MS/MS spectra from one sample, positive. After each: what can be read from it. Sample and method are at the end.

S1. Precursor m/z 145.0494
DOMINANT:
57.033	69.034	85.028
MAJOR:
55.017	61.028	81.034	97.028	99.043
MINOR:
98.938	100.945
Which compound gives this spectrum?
Composition C6H9O4+; not identified further. (p = 1.00). Retention time: 1.3 min.
Fragment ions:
- 55.017: C3H3O+ (loss of C3H6O3)
- 57.033: C3H5O+ (loss of C3H4O3)
- 61.028: C2H5O2+ (loss of C4H4O2)
- 69.034: C4H5O+ (loss of C2H4O3)
- 81.034: C5H5O+ (loss of CH2O2 + H2O)
- 85.028: C4H5O2+ (loss of C2H4O2)
- 97.028: C5H5O2+ (loss of CH4O2)

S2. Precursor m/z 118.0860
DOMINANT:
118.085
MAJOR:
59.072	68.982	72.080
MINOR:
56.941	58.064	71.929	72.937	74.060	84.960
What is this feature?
Composition C5H12NO2+; not identified further. Likely class: Carboxylic acids and derivatives. (p = 0.95). Retention time: 1.7 min.
Fragment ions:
- 58.064: C3H8N+ (loss of C2H4O2)
- 72.080: C4H10N+ (loss of CH2O2)
- 74.060: C3H8NO+ (loss of C2H4O)

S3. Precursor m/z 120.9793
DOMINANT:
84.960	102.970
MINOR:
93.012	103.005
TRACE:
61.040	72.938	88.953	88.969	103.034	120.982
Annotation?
No annotation. Retention time: 2.9 min.

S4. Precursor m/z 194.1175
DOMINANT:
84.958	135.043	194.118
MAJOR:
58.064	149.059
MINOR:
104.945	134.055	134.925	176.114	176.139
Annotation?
C11H16NO2+; most likely C11H15NO2 as [M+H]+. No structure assigned. (p = 0.92). Retention time: 3.5 min.
Fragment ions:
- 58.064: C3H8N+
- 135.043: C8H7O2+ (loss of C3H9N)
- 149.059: C9H9O2+ (loss of C2H7N)
- 194.118: precursor

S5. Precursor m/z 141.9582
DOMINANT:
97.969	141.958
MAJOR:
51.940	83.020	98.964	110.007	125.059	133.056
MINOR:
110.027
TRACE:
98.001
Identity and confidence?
Unassigned. Retention time: 7.4 min.

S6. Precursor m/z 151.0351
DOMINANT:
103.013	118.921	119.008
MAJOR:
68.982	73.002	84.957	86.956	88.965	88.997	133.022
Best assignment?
Unassigned. Retention time: 7.4 min.

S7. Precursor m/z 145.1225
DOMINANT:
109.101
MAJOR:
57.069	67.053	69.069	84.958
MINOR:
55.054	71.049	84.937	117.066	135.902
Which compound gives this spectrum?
C8H17O2+; most likely C8H16O2 as [M+H]+. No structure assigned. (p = 0.92). Retention time: 9.5 min.
Fragment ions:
- 55.054: C4H7+ (loss of C4H10O2)
- 57.069: C4H9+ (loss of C4H8O2)
- 67.053: C5H7+ (loss of C3H10O2)
- 69.069: C5H9+ (loss of C3H8O2)
- 71.049: C4H7O+ (loss of C4H10O)
- 109.101: C8H13+ (loss of 2 H2O)

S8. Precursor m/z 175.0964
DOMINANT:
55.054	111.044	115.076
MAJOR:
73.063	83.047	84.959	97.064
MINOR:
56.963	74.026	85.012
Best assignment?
C8H15O4+; most likely C8H14O4 as [M+H]+. No structure assigned. (p = 0.96). Retention time: 9.9 min.
Candidates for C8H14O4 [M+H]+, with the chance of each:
- Dimethyl adipate, COC(=O)CCCCC(=O)OC, p=44%
- other, p=56%
Fragment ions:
- 55.054: C4H7+
- 97.064: C6H9O+ (loss of C2H6O3)
- 111.044: C6H7O2+ (loss of C2H8O2)
- 115.076: C6H11O2+ (loss of C2H4O2)

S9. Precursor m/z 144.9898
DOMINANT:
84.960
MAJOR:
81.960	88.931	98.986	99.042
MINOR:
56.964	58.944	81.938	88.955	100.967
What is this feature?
No confident match or formula. Retention time: 10.0 min.

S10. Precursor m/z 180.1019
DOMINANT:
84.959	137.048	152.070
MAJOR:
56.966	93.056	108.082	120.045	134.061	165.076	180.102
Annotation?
C10H14NO2+; most likely C10H13NO2 as [M+H]+. No structure assigned. (p = 0.99). Retention time: 10.3 min.
Candidates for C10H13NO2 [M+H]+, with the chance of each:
- tert-butyl pyridine-4-carboxylate, CC(C)(C)OC(=O)c1ccncc1, p=31%
- ethyl 4-(methylamino)benzoate, CCOC(=O)c1ccc(NC)cc1, p=14%
- other, p=55%
Fragment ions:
- 120.045: C7H6NO+ (loss of C3H8O)
- 134.061: C8H8NO+ (loss of C2H6O)
- 152.070: C8H10NO2+ (loss of C2H4)
- 180.102: precursor

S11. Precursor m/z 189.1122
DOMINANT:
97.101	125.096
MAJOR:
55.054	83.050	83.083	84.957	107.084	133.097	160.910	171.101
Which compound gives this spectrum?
Composition C9H17O4+; not identified further. (p = 1.00). Retention time: 10.6 min.
Fragment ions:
- 55.054: C4H7+
- 83.050: C5H7O+
- 97.101: C7H13+ (loss of C2H4O4)
- 107.084: C8H11+ (loss of CH6O4)
- 125.096: C8H13O+ (loss of CH2O2 + H2O)
- 171.101: C9H15O3+ (loss of H2O)

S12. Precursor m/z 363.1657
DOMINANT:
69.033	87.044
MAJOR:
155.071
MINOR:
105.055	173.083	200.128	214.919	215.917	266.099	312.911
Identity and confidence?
Composition C16H27O9+; not identified further. This ion alone may not settle the call. (p = 0.93). Retention time: 10.9 min.
Fragment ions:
- 69.033: C4H5O+
- 87.044: C4H7O2+
- 105.055: C4H9O3+
- 155.071: C8H11O3+

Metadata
Instrument: 6545 Q-TOF LC/MS
Sample metadata: run type: blank
Title: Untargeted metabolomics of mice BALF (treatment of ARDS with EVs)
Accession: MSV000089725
